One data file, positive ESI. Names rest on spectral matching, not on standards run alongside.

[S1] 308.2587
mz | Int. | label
145.1012 | 16 | 
147.1169 | 13 | 
159.1169 | 25 | C12H15+
161.1325 | 12 | C12H17+
173.1325 | 14 | 
199.1479 | 9 | 
201.1637 | 24 | 
255.2107 | 100 | C19H27+
273.2213 | 33 | C19H29O+
308.2584 | 97 | C19H34NO2+ (precursor)
Annotation?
The ion is C19H34NO2+. Eluted at 155 s.

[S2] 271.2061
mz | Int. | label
97.0648 | 19 | C6H9O+
145.1015 | 15 | 
157.1012 | 13 | C12H13+
159.1171 | 14 | C12H15+
161.1327 | 14 | C12H17+
171.1168 | 16 | C13H15+
197.1325 | 17 | C15H17+
213.1637 | 18 | C16H21+
253.1948 | 47 | C19H25+
271.2058 | 100 | C19H27O+ (precursor)
Which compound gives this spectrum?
The ion is C19H27O+. Class: Steroids and steroid derivatives. Eluted at 157 s.

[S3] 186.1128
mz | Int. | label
55.0547 | 4 | C4H7+
83.0857 | 12 | C6H11+
126.0914 | 100 | C7H12NO+
186.1125 | 29 | C9H16NO3+ (precursor)
Identity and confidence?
The ion is C9H16NO3+. Eluted at 160 s.

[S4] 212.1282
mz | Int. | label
55.0548 | 22 | C4H7+
83.0858 | 45 | C6H11+
124.1120 | 16 | C8H14N+
126.0914 | 54 | C7H12NO+
138.1278 | 22 | C9H16N+
152.1069 | 12 | C9H14NO+
166.1225 | 22 | C10H16NO+
184.0872 | 17 | 
194.1176 | 100 | C11H16NO2+
212.1277 | 31 | C11H18NO3+ (precursor)
What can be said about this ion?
Ion C11H18NO3+, likely [M+H]+ of C11H17NO3; structure open. Eluted at 161 s.

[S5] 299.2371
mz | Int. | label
95.0855 | 9 | C7H11+
145.1013 | 9 | 
147.1169 | 8 | 
159.1171 | 11 | C12H15+
185.1325 | 10 | C14H17+
187.1481 | 8 | C14H19+
199.1482 | 10 | C15H19+
255.2113 | 11 | C19H27+
281.2266 | 27 | C21H29+
299.2369 | 100 | C21H31O+ (precursor)
Best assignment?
The ion is C21H31O+. Eluted at 162 s.

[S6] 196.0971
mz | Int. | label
108.0808 | 87 | C7H10N+
136.0757 | 13 | C8H10NO+
150.0913 | 5 | C9H12NO+
168.1020 | 5 | C9H14NO2+
196.0968 | 100 | C10H14NO3+ (precursor)
Best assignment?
The ion is C10H14NO3+. Eluted at 169 s.

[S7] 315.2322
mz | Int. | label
145.1013 | 22 | 
147.1167 | 13 | 
157.1016 | 13 | C12H13+
159.1168 | 20 | C12H15+
173.1323 | 16 | C13H17+
187.1116 | 20 | C13H15O+
253.1950 | 14 | C19H25+
279.2109 | 25 | C21H27+
297.2215 | 85 | C21H29O+
315.2318 | 100 | C21H31O2+ (precursor)
Annotation?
The ion is C21H31O2+. Class: Steroids and steroid derivatives. Eluted at 171 s.

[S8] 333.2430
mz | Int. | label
107.0856 | 30 | C8H11+
145.1013 | 20 | 
147.1168 | 23 | 
159.1169 | 26 | C12H15+
185.1324 | 17 | C14H17+
255.2111 | 19 | C19H27+
279.2110 | 25 | C21H27+
297.2215 | 46 | C21H29O+
315.2320 | 68 | C21H31O2+
333.2425 | 100 | C21H33O3+ (precursor)
Which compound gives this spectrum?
Ion C21H33O3+, likely [M+H]+ of C21H32O3; structure open. Class: Steroids and steroid derivatives. Eluted at 172 s.
Structure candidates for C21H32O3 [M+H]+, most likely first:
- 30% Alfaxalone, CC(=O)C1CCC2C3CCC4CC(O)CCC4(C)C3C(=O)CC12C
- 13% CC(=O)C1=CCC2C3CCC4CC(O)C(O)CC4(C)C3CCC12C
- 12% 21-Hydroxypregnenolone, CC12CCC(O)CC1=CCC1C2CCC2(C)C(C(=O)CO)CCC12
- 8% CC(=O)C1CCC2C3CC(O)=C4CC(O)CCC4(C)C3CCC12C
- 37% none of these

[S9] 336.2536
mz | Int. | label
135.1167 | 16 | 
147.1168 | 16 | 
149.1326 | 21 | C11H17+
161.1326 | 47 | C12H17+
173.1323 | 13 | C13H17+
219.1381 | 19 | C14H19O2+
255.2108 | 40 | C19H27+
283.2058 | 31 | C20H27O+
301.2162 | 100 | C20H29O2+
336.2535 | 94 | C20H34NO3+ (precursor)
What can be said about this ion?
The ion is C20H34NO3+. Eluted at 173 s.

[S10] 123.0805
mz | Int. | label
55.0548 | 6 | C4H7+
67.0546 | 28 | C5H7+
72.9374 | 14 | 
81.0701 | 6 | C6H9+
90.9477 | 8 | 
93.0700 | 6 | C7H9+
95.0492 | 16 | C6H7O+
95.0856 | 35 | C7H11+
108.0570 | 6 | C7H8O+•
123.0805 | 100 | C8H11O+ (precursor)
Identity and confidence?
The ion is C8H11O+. Eluted at 174 s.

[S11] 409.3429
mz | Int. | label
70.0655 | 18 | C4H8N+
72.0811 | 78 | C4H10N+
84.0809 | 35 | C5H10N+
86.0965 | 21 | C5H12N+
96.0808 | 12 | C6H10N+
114.0915 | 28 | C6H12NO+
127.0323 | 16 | 
128.0402 | 16 | 
338.2686 | 40 | C20H36NO3+
409.3426 | 100 | C24H45N2O3+ (precursor)
Identity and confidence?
Level 4: C24H44N2O3 | [M+H]+. Eluted at 177 s.

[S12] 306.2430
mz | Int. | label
97.0648 | 18 | C6H9O+
135.1169 | 10 | 
147.1169 | 12 | 
161.1326 | 17 | C12H17+
171.1169 | 11 | 
175.1482 | 13 | C13H19+
189.1274 | 14 | C13H17O+
253.1951 | 56 | C19H25+
271.2057 | 100 | C19H27O+
306.2428 | 92 | C19H32NO2+ (precursor)
Which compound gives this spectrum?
The ion is C19H32NO2+. Eluted at 177 s.

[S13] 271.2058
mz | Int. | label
95.0856 | 11 | C7H11+
97.0648 | 16 | C6H9O+
135.1170 | 15 | 
147.1171 | 11 | 
159.1171 | 12 | C12H15+
161.1327 | 12 | C12H17+
171.1169 | 11 | C13H15+
199.1480 | 11 | C15H19+
253.1951 | 55 | C19H25+
271.2058 | 100 | C19H27O+ (precursor)
Identity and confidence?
The ion is C19H27O+. Class: Steroids and steroid derivatives. Eluted at 180 s.

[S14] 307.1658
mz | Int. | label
126.0914 | 4 | C7H12NO+
136.0758 | 15 | C8H10NO+
138.0914 | 34 | C8H12NO+
152.0707 | 17 | C8H10NO2+
164.0707 | 100 | C9H10NO2+
172.1203 | 6 | 
182.0813 | 21 | C9H12NO3+
254.1985 | 18 | 
272.2091 | 28 | 
290.2195 | 7 | 
Which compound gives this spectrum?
The ion is C16H23N2O4+. Eluted at 180 s.

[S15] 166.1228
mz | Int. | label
55.0548 | 8 | C4H7+
69.0702 | 10 | C5H9+
93.0700 | 8 | C7H9+
98.0601 | 19 | C5H8NO+
107.0857 | 7 | C8H11+
120.0808 | 12 | C8H10N+
124.0757 | 9 | C7H10NO+
124.1121 | 17 | C8H14N+
138.1278 | 45 | C9H16N+
166.1227 | 100 | C10H16NO+ (precursor)
Annotation?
The ion is C10H16NO+. Eluted at 181 s.

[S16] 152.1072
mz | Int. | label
67.0545 | 4 | C5H7+
81.0700 | 4 | C6H9+
96.0807 | 9 | C6H10N+
107.0854 | 9 | C8H11+
110.0599 | 7 | C6H8NO+
111.9681 | 4 | 
124.0758 | 44 | C7H10NO+
124.1120 | 10 | C8H14N+
134.0962 | 9 | C9H12N+
152.1069 | 100 | C9H14NO+ (precursor)
Which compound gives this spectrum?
The ion is C9H14NO+. Eluted at 182 s.

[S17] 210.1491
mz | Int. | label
108.0808 | 12 | C7H10N+
123.0803 | 7 | C8H11O+
124.0758 | 100 | C7H10NO+
150.0914 | 6 | C9H12NO+
164.1070 | 24 | C10H14NO+
165.0909 | 7 | C10H13O2+
168.1019 | 7 | C9H14NO2+
182.1539 | 10 | C11H20NO+
192.1020 | 16 | 
210.1486 | 51 | C12H20NO2+ (precursor)
Identity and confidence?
The ion is C12H20NO2+. Eluted at 183 s.

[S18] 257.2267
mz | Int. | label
81.0701 | 13 | C6H9+
95.0856 | 18 | C7H11+
109.1013 | 14 | C8H13+
121.1014 | 10 | 
135.1168 | 18 | 
147.1168 | 28 | 
149.1326 | 15 | C11H17+
161.1326 | 30 | C12H17+
175.1482 | 28 | C13H19+
257.2266 | 100 | C19H29+ (precursor)
Best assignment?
Precursor ion composition C19H29+; no structure assigned. Eluted at 186 s.

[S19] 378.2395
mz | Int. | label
70.0655 | 8 | C4H8N+
72.0810 | 23 | C4H10N+
86.0965 | 100 | C5H12N+
120.0807 | 58 | C8H10N+
185.1650 | 42 | C10H21N2O+
213.1609 | 17 | 
233.1648 | 42 | C14H21N2O+
261.1608 | 6 | C15H21N2O2+
279.1700 | 6 | C15H23N2O3+
337.2936 | 12 | 
Best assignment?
Ion C20H32N3O4+, likely [M+H]+ of C20H31N3O4; structure open. Eluted at 186 s.
Structure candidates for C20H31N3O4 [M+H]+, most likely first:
- 23% Ile-Phe-Val, CCC(C)C(N)C(=O)NC(Cc1ccccc1)C(=O)NC(C(=O)O)C(C)C
- 5% Leu-Phe-Val, CC(C)CC(N)C(=O)NC(Cc1ccccc1)C(=O)NC(C(=O)O)C(C)C
- 4% Leu-Val-Phe, CC(C)CC(N)C(=O)NC(C(=O)NC(Cc1ccccc1)C(=O)O)C(C)C
- 68% none of these

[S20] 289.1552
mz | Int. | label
136.0757 | 29 | C8H10NO+
138.0913 | 24 | C8H12NO+
152.0706 | 6 | C8H10NO2+
164.0707 | 100 | C9H10NO2+
Which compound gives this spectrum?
The ion is C16H21N2O3+. Eluted at 187 s.

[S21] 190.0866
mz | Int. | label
91.0543 | 8 | C7H7+
95.0493 | 6 | C6H7O+
117.0700 | 3 | C9H9+
121.0649 | 56 | C8H9O+
133.0523 | 3 | 
134.0964 | 13 | C9H12N+
147.0679 | 14 | C9H9NO+•
162.0914 | 60 | C10H12NO+
175.0628 | 5 | 
190.0863 | 100 | C11H12NO2+ (precursor)
What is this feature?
The ion is C11H12NO2+. Eluted at 187 s.

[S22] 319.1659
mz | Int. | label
124.0757 | 46 | C7H10NO+
150.0915 | 37 | C9H12NO+
168.0476 | 7 | 
178.0864 | 21 | C10H12NO2+
194.0813 | 5 | C10H12NO3+
194.1179 | 8 | C11H16NO2+
195.0892 | 45 | C10H13NO3+•
196.0971 | 28 | C10H14NO3+
301.1536 | 21 | 
319.1653 | 100 | C17H23N2O4+ (precursor)
Annotation?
The ion is C17H23N2O4+. Eluted at 190 s.

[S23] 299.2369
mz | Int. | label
81.0702 | 13 | C6H9+
95.0855 | 25 | C7H11+
109.1015 | 11 | C8H13+
147.1169 | 13 | 
159.1170 | 11 | C12H15+
161.1324 | 11 | C12H17+
255.2106 | 13 | C19H27+
270.1599 | 13 | 
281.2266 | 62 | C21H29+
299.2369 | 100 | C21H31O+ (precursor)
Which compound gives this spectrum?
The ion is C21H31O+. Class: Steroids and steroid derivatives. Eluted at 191 s.

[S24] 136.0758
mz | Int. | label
91.0543 | 10 | C7H7+
94.0652 | 14 | C6H8N+
118.0651 | 100 | C8H8N+
136.0758 | 55 | C8H10NO+ (precursor)
Identity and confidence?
The ion is C8H10NO+. Eluted at 192 s.

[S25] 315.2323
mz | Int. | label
95.0856 | 12 | C7H11+
123.0805 | 14 | C8H11O+
145.1012 | 13 | 
159.1168 | 12 | C12H15+
189.1273 | 15 | C13H17O+
223.1477 | 10 | 
279.2108 | 16 | C21H27+
297.1848 | 10 | 
297.2209 | 26 | C21H29O+
315.2314 | 100 | C21H31O2+ (precursor)
Annotation?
The ion is C21H31O2+. Class: Steroids and steroid derivatives. Eluted at 194 s.

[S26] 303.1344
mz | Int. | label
124.0758 | 9 | C7H10NO+
180.1019 | 34 | C10H14NO2+
215.0817 | 6 | C12H11N2O2+
228.0889 | 5 | 
229.0980 | 4 | C13H13N2O2+
229.1333 | 9 | C14H17N2O+
243.1129 | 33 | C14H15N2O2+
257.1285 | 48 | C15H17N2O2+
285.1234 | 100 | C16H17N2O3+
303.1336 | 8 | C16H19N2O4+ (precursor)
Which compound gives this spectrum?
Ion C16H19N2O4+, likely [M+H]+ of C16H18N2O4; structure open. Eluted at 194 s.
Structure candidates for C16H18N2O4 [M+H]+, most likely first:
- 38% C=CC1=C(C)C(=CC2=C(C)C(CCC(=O)O)C(=O)N2)NC1=O
- 35% C=CC1=C(C)C(=O)NC1=CC1=C(C)C(CCC(=O)O)C(=O)N1
- 27% none of these

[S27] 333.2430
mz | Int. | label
81.0700 | 32 | C6H9+
95.0854 | 32 | C7H11+
131.0860 | 32 | C10H11+
159.1169 | 43 | C12H15+
161.1322 | 47 | 
273.2211 | 38 | C19H29O+
279.2108 | 50 | C21H27+
297.2213 | 82 | C21H29O+
315.2320 | 67 | C21H31O2+
333.2429 | 100 | C21H33O3+ (precursor)
Best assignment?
C21H32O3, [M+H]+: Alfaxalone or an isomer (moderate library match). C12(C)CC(=O)C3C(CCC4CC(O)CCC43C)C1CCC2C(C)=O. Class: Lipids and lipid-like molecules / Steroids and steroid derivatives. Eluted at 195 s.

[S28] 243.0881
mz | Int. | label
105.0699 | 3 | 
172.0870 | 20 | C10H10N3+
174.1028 | 2 | 
190.0974 | 1 | 
198.0657 | 2 | C11H8N3O+
200.0818 | 3 | C11H10N3O+
216.0769 | 17 | C11H10N3O2+
218.0935 | 1 | 
243.0878 | 100 | C12H11N4O2+ (precursor)
Best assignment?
Neutral formula C12H10N4O2 ([M+H]+); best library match lumichrome, SMILES [nH]1c(=O)[nH]c2nc3cc(C)c(C)cc3nc2c1=O. Isomers are not excluded. Belongs to Pteridines and derivatives. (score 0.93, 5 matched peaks). Eluted at 196 s.

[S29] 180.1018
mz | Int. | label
82.0652 | 2 | C5H8N+
110.0966 | 2 | C7H12N+
120.0808 | 15 | C8H10N+
121.0886 | 9 | 
134.0964 | 2 | C9H12N+
136.1122 | 3 | C9H14N+
138.0913 | 11 | C8H12NO+
152.0522 | 2 | 
162.0914 | 5 | C10H12NO+
180.1019 | 100 | C10H14NO2+ (precursor)
What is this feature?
The ion is C10H14NO2+. Eluted at 196 s.

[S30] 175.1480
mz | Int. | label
81.0701 | 16 | C6H9+
91.0542 | 7 | C7H7+
93.0699 | 12 | C7H9+
95.0855 | 12 | C7H11+
105.0699 | 22 | C8H9+
107.0855 | 8 | C8H11+
119.0856 | 36 | C9H11+
133.1012 | 26 | 
147.1167 | 16 | 
175.1482 | 100 | C13H19+ (precursor)
What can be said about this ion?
The ion is C13H19+. Eluted at 198 s.
Structure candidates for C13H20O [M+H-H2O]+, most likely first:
- 12% 2,5,5-trimethyl-1,3,6,7-tetrahydronaphthalen-2-ol, CC1(O)CC=C2C(=CCCC2(C)C)C1
- 3% CC1=CC2=CC(O)CC(C)(C)C2CC1 (in silico)
- 85% none of these

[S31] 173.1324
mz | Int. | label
81.0700 | 3 | C6H9+
91.0543 | 3 | C7H7+
105.0697 | 6 | C8H9+
117.0698 | 10 | C9H9+
119.0856 | 6 | C9H11+
131.0856 | 34 | C10H11+
144.0932 | 6 | C11H12+•
145.1012 | 24 | 
158.1091 | 7 | C12H14+•
173.1325 | 100 | C13H17+ (precursor)
What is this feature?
The ion is C13H17+. Eluted at 198 s.

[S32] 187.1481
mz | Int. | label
91.0543 | 4 | C7H7+
93.0700 | 4 | C7H9+
95.0857 | 4 | C7H11+
105.0699 | 10 | C8H9+
117.0698 | 5 | C9H9+
119.0854 | 5 | C9H11+
131.0857 | 17 | C10H11+
145.1012 | 27 | 
159.1169 | 15 | C12H15+
187.1482 | 100 | C14H19+ (precursor)
Which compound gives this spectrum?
The ion is C14H19+. Eluted at 198 s.

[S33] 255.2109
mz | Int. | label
95.0856 | 6 | C7H11+
107.0855 | 6 | C8H11+
109.1013 | 7 | C8H13+
145.1011 | 12 | 
147.1169 | 12 | 
159.1170 | 18 | C12H15+
161.1326 | 8 | C12H17+
173.1325 | 15 | C13H17+
199.1477 | 7 | C15H19+
255.2108 | 100 | C19H27+ (precursor)
Which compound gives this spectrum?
The ion is C19H27+. Class: Steroids and steroid derivatives. Eluted at 199 s.

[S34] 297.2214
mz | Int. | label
81.0701 | 8 | C6H9+
157.1013 | 9 | C12H13+
159.1171 | 7 | C12H15+
171.1171 | 8 | C13H15+
209.1319 | 7 | C16H17+
223.1486 | 9 | C17H19+
237.1638 | 12 | C18H21+
253.1949 | 18 | C19H25+
279.2107 | 41 | C21H27+
297.2212 | 100 | C21H29O+ (precursor)
Annotation?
The ion is C21H29O+. Class: Steroids and steroid derivatives. Eluted at 200 s.
Structure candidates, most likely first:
- 34% CC(=O)C1CCC2C3=CC=C4C=CCCC4(C)C3CCC12C as [M+H]+
- 18% 7-Dehydropregnenolone, CC(=O)C1CCC2C3=CC=C4CC(O)CCC4(C)C3CCC12C as [M+H-H2O]+
- 48% none of these

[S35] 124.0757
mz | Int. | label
79.0545 | 20 | C6H7+
80.0497 | 3 | C5H6N+
81.0575 | 20 | 
81.0701 | 11 | C6H9+
94.0652 | 5 | C6H8N+
96.0808 | 54 | C6H10N+
106.0652 | 11 | C7H8N+
124.0758 | 100 | C7H10NO+ (precursor)
Which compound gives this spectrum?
The ion is C7H10NO+. Eluted at 203 s.

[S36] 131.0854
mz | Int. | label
91.0543 | 32 | C7H7+
103.0543 | 1 | C8H7+
115.0543 | 4 | C9H7+
116.0621 | 13 | C9H8+•
129.0699 | 7 | 
131.0856 | 100 | C10H11+ (precursor)
What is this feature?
The ion is C10H11+. Class: Benzene and substituted derivatives. Eluted at 203 s.

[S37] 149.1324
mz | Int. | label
67.0546 | 9 | C5H7+
69.0702 | 8 | C5H9+
79.0544 | 12 | C6H7+
81.0701 | 35 | C6H9+
91.0542 | 3 | C7H7+
93.0699 | 44 | C7H9+
95.0856 | 5 | C7H11+
107.0855 | 39 | C8H11+
121.1012 | 16 | 
149.1326 | 100 | C11H17+ (precursor)
Best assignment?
The ion is C11H17+. Eluted at 203 s.

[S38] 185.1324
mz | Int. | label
91.0543 | 2 | C7H7+
128.0623 | 2 | 
129.0699 | 36 | C10H9+
142.0780 | 2 | 
143.0856 | 21 | C11H11+
156.0936 | 2 | 
157.1012 | 12 | C12H13+
170.1092 | 2 | 
185.1325 | 100 | C14H17+ (precursor)
Identity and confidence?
The ion is C14H17+. Eluted at 204 s.

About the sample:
Source given for the study: environmental samples
Mass spectrometer: Q Exactive
Sample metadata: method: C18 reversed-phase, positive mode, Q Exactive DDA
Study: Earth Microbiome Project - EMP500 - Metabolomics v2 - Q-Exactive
